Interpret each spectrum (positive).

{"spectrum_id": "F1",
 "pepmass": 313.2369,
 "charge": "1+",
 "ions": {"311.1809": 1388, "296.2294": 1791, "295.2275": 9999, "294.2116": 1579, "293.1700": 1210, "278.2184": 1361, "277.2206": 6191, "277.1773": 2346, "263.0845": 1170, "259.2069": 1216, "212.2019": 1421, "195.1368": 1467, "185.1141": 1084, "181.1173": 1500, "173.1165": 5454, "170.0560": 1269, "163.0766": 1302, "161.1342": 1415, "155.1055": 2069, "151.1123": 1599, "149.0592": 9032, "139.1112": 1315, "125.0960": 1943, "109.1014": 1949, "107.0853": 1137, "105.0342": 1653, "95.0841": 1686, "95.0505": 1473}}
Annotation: Composition C18H33O4+; not identified further. RT = 262 s.
Ranked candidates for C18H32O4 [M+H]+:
  9,10-Dioxo-octadecanoic acid, CCCCCCCCC(=O)C(=O)CCCCCCCC(=O)O (7%)
  other (93%)
Assigned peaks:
  105.0342: C7H5O+
  107.0853: C8H11+
  109.1014: C8H13+
  125.0960: C8H13O+
  139.1112: C9H15O+
  149.0592: C9H9O2+
  151.1123: C10H15O+
  155.1055: C9H15O2+
  173.1165: C9H17O3+
  195.1368: C12H19O2+
  259.2069: C18H27O+ (loss of 3 H2O)
  295.2275: C18H31O3+ (loss of H2O)

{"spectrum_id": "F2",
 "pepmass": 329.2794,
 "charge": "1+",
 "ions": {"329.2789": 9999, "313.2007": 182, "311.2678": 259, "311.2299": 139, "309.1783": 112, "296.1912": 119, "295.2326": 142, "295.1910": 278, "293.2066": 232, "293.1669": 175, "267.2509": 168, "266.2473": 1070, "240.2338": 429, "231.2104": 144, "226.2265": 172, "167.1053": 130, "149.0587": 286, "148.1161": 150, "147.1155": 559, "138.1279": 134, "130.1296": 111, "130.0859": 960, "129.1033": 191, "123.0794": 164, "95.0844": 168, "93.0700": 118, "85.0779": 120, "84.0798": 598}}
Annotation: Composition C18H37N2O3+; not identified further. Class: Carboxylic acids and derivatives. RT = 288 s.
Ranked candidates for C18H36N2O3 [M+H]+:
  Lauroyl Lysine, CCCCCCCCCCCC(=O)NCCCCC(N)C(=O)O (20%)
  Lys-C12:0, CCCCCCCCCCCC(=O)NC(CCCCN)C(=O)O (16%)
  other (64%)
Assigned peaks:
  84.0798: C5H10N+
  93.0700: C7H9+
  95.0844: C7H11+
  123.0794: C8H11O+
  129.1033: C6H13N2O+
  130.0859: C6H12NO2+
  138.1279: C9H16N+
  149.0587: C9H9O2+
  167.1053: C10H15O2+
  231.2104: C17H27+ (loss of CH10N2O3)
  240.2338: C15H30NO+ (loss of C3H7NO2)
  266.2473: C17H32NO+ (loss of CH5NO2)
  311.2678: C18H35N2O2+ (loss of H2O)
  329.2789: C18H37N2O3+ precursor

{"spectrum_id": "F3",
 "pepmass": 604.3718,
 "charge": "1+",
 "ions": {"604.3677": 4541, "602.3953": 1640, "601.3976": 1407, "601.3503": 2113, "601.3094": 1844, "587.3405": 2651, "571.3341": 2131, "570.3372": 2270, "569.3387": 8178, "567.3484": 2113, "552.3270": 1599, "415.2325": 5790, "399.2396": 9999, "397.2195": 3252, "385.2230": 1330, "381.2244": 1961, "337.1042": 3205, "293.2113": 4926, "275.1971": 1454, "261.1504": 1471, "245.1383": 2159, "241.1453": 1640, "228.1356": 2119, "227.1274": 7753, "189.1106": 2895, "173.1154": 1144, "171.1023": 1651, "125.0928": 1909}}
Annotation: Composition C30H54NO11+; not identified further. RT = 350 s.
Assigned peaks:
  171.1023: C9H15O3+
  189.1106: C9H17O4+
  227.1274: C12H19O4+
  241.1453: C16H19NO+•
  245.1383: C12H21O5+
  293.2113: C18H29O3+
  381.2244: C21H33O6+
  385.2230: C20H33O7+
  397.2195: C21H33O7+
  399.2396: C21H35O7+
  415.2325: C21H35O8+
  552.3270: C30H48O9+•
  570.3372: C30H50O10+•
  571.3341: C29H49NO10+•
  587.3405: C30H51O11+ (loss of NH3)
  604.3677: C30H54NO11+ precursor

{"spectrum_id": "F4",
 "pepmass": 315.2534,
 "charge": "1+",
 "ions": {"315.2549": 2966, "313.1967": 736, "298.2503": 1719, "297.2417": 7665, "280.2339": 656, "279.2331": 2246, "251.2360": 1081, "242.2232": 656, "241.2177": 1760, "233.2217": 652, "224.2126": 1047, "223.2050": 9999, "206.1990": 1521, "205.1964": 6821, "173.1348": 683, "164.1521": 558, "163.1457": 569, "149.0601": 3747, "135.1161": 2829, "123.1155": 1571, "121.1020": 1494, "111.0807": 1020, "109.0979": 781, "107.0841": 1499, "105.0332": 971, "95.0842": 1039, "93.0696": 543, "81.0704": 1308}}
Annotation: Likely formula C18H34O4 ([M+H]+, ion C18H35O4+). Class: Glycerolipids. RT = 400 s.
Assigned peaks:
  81.0704: C6H9+
  93.0696: C7H9+
  95.0842: C7H11+
  105.0332: C7H5O+
  111.0807: C7H11O+
  121.1020: C9H13+
  135.1161: C10H15+
  205.1964: C15H25+
  223.2050: C15H27O+ (loss of C3H8O3)
  241.2177: C15H29O2+ (loss of C3H6O2)
  251.2360: C17H31O+ (loss of CH2O2 + H2O)
  279.2331: C18H31O2+ (loss of 2 H2O)
  297.2417: C18H33O3+ (loss of H2O)
  315.2549: C18H35O4+ precursor

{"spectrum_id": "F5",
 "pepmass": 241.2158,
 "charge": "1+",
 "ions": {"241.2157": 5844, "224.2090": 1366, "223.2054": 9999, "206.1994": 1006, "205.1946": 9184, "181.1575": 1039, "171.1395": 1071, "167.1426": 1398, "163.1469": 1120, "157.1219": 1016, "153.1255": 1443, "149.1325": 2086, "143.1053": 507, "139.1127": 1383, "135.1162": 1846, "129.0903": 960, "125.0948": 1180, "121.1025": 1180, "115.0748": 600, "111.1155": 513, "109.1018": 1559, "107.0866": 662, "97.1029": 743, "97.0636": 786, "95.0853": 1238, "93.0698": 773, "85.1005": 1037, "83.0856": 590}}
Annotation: Likely formula C15H28O2 ([M+H]+, ion C15H29O2+). RT = 427 s.
Assigned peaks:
  83.0856: C6H11+
  85.1005: C6H13+
  93.0698: C7H9+
  95.0853: C7H11+
  97.0636: C6H9O+
  107.0866: C8H11+
  109.1018: C8H13+
  111.1155: C8H15+
  115.0748: C6H11O2+
  125.0948: C8H13O+
  129.0903: C7H13O2+
  139.1127: C9H15O+
  157.1219: C9H17O2+ (loss of C6H12)
  163.1469: C12H19+ (loss of C3H10O2)
  167.1426: C11H19O+ (loss of C4H10O)
  181.1575: C12H21O+ (loss of C3H8O)
  205.1946: C15H25+ (loss of 2 H2O)
  223.2054: C15H27O+ (loss of H2O)
  241.2157: C15H29O2+ precursor

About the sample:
Organism listed for the study: Homo sapiens
Instrument: maXis
Preparation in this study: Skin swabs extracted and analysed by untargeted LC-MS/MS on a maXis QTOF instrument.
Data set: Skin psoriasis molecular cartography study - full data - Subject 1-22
Keywords: Skin, Psoriasis
Repository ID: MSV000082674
